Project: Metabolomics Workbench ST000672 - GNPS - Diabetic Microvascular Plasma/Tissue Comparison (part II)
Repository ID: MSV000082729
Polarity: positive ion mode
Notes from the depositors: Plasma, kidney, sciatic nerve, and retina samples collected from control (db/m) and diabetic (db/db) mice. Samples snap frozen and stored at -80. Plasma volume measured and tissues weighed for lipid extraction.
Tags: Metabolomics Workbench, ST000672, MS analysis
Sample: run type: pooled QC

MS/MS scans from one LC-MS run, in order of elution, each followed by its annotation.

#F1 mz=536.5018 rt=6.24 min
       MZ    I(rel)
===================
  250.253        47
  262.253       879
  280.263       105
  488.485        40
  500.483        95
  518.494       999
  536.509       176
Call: Likely formula C34H65NO3 ([M+H]+, ion C34H66NO3+). Confidence 1.00.
Annotated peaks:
250.253 C17H32N+
262.253 C18H32N+
280.263 C18H34NO+
500.483 C34H62NO+
518.494 C34H64NO2+
536.509 C34H66NO3+ (precursor)

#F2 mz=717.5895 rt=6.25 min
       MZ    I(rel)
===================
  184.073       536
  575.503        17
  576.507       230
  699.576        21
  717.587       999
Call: SM 35:1;O2, C40H81N2O6P, [M+H]+; sphingomyelin by its class-specific fragments.
Annotated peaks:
184.073 C5H15NO4P+
717.587 C40H82N2O6P+ (precursor)

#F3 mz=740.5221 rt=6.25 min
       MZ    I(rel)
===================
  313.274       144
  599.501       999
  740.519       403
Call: Level 3: PE 36:4 | C41H74NO8P | [M+H]+. Sum composition; the individual chains are not resolved.
Annotated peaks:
313.274 C19H37O3+
599.501 C39H67O4+
740.519 C41H75NO8P+ (precursor)

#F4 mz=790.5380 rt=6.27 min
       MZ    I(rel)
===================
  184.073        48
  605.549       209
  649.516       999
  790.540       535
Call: phosphatidylethanolamine; PE 40:7; C45H76NO8P; [M+H]+. Sum composition; the individual chains are not resolved.
Annotated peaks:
605.549 C39H73O4+
790.540 C45H77NO8P+ (precursor)

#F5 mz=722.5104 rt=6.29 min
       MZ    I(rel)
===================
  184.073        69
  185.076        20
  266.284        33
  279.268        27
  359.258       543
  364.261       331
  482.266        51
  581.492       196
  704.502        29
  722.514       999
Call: Ion formula C41H73NO7P+; adduct and structure open. Confidence 1.00.
Annotated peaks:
184.073 C5H15NO4P+
266.284 C18H36N+
279.268 C19H35O+
359.258 C23H35O3+
364.261 C18H39NO4P+
482.266 C25H41NO6P+
704.502 C41H71NO6P+
722.514 C41H73NO7P+ (precursor)

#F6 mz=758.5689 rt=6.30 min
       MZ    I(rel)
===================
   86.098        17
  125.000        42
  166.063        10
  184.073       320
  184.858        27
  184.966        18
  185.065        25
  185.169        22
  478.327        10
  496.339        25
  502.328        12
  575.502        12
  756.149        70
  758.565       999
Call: phosphatidylcholine; PC 34:2; C42H80NO8P; [M+H]+.
Annotated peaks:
125.000 C2H6O4P+
184.073 C5H15NO4P+
496.339 C24H51NO7P+
758.565 C42H81NO8P+ (precursor)

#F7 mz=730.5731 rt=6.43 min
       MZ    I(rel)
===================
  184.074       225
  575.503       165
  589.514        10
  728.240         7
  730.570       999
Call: Tentative composition C41H81NO7P+. Likely class: Glycerophospholipids. Confidence 0.90.
Annotated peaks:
184.074 C5H15NO4P+
575.503 C37H67O4+
730.570 C41H81NO7P+ (precursor)

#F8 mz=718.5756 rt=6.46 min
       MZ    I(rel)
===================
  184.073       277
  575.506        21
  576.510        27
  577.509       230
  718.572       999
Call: Lipid: PC O-32:1 (C40H80NO7P, [M+H]+).
Annotated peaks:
184.073 C5H15NO4P+
575.506 C37H67O4+
576.510 C33H71NO4P+
718.572 C40H81NO7P+ (precursor)

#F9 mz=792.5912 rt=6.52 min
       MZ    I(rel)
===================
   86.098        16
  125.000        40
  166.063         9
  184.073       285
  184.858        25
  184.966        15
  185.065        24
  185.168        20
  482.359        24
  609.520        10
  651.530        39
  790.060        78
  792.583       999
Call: Level 3: PC O-38:6 | C46H82NO7P | [M+H]+. Sum composition; the individual chains are not resolved.
Annotated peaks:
125.000 C2H6O4P+
184.073 C5H15NO4P+
482.359 C24H53NO6P+
792.583 C46H83NO7P+ (precursor)

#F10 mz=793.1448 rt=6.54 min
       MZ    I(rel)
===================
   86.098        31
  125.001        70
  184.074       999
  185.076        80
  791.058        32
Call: No confident match or formula.

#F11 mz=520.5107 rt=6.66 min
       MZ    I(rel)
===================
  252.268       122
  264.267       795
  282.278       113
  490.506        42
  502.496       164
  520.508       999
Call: [M+H-H2O]+ of Cer 18:1;O2/16:0, C34H67NO3 (rule-based lipid annotation). Double-bond positions are not determined.
Annotated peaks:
252.268 C17H34N+
264.267 C18H34N+
282.278 C18H36NO+
502.496 C34H64NO+
520.508 C34H66NO2+ (precursor)

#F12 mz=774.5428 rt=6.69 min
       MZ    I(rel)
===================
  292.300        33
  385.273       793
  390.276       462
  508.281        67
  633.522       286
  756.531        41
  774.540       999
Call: Likely formula C45H76NO7P ([M+H]+, ion C45H77NO7P+). Likely class: Glycerophospholipids. Confidence 1.00.
Annotated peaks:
292.300 C20H38N+
390.276 C20H41NO4P+
508.281 C27H43NO6P+
756.531 C45H75NO6P+
774.540 C45H77NO7P+ (precursor)
